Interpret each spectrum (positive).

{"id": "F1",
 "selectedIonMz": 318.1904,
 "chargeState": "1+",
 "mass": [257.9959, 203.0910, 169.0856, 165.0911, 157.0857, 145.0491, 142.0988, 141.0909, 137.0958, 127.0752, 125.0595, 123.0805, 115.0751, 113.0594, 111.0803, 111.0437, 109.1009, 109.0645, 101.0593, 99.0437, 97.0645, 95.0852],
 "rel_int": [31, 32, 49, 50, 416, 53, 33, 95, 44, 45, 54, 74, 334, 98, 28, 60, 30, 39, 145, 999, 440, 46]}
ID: C15H28NO6+; most likely C15H24O6 as [M+NH4]+. No structure assigned. Estimated probability 0.93. Retention 9.2 min.
Peaks:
95.0852 = C7H11+
97.0645 = C6H9O+
99.0437 = C5H7O2+
101.0593 = C5H9O2+
111.0437 = C6H7O2+
113.0594 = C6H9O2+
115.0751 = C6H11O2+
123.0805 = C8H11O+ (loss of C7H17NO5)
125.0595 = C7H9O2+ (loss of C8H19NO4)
127.0752 = C7H11O2+ (loss of C8H17NO4)
137.0958 = C9H13O+ (loss of C6H15NO5)
141.0909 = C8H13O2+ (loss of C7H15NO4)
145.0491 = C6H9O4+ (loss of C9H19NO2)
157.0857 = C8H13O3+ (loss of C7H15NO3)
165.0911 = C10H13O2+ (loss of C5H15NO4)
169.0856 = C9H13O3+ (loss of C6H15NO3)

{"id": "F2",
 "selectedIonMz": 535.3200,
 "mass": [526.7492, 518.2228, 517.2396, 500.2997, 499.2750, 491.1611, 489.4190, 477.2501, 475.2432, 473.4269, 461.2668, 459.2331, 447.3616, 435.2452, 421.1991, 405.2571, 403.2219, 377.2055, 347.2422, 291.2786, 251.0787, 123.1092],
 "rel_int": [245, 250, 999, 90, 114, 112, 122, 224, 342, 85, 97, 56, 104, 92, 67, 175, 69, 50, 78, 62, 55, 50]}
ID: Unassigned. Retention 9.3 min.

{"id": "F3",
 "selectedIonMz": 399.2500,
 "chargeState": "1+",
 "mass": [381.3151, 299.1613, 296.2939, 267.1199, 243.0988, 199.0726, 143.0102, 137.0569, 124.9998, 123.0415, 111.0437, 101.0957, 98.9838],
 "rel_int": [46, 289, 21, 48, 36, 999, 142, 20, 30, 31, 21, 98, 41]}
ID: Tentative: Tri(butoxyethyl)phosphate (C18H39O7P, [M+H]+), C(C)CCOCCOP(=O)(OCCOCCCC)OCCOCCCC, or a close isomer. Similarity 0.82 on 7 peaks. Retention 9.3 min.
Peaks:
98.9838 = H4O4P+
101.0957 = C6H13O+
124.9998 = C2H6O4P+
143.0102 = C2H8O5P+
199.0726 = C6H16O5P+
243.0988 = C8H20O6P+ (loss of C10H20O)
299.1613 = C12H28O6P+ (loss of C6H12O)

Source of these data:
MS platform: LTQ Velos ETD
Study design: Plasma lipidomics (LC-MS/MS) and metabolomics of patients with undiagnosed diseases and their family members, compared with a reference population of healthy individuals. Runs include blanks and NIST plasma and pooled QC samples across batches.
Run details: method: LC-MS/MS lipidomics, positive mode; run type: blank
Study: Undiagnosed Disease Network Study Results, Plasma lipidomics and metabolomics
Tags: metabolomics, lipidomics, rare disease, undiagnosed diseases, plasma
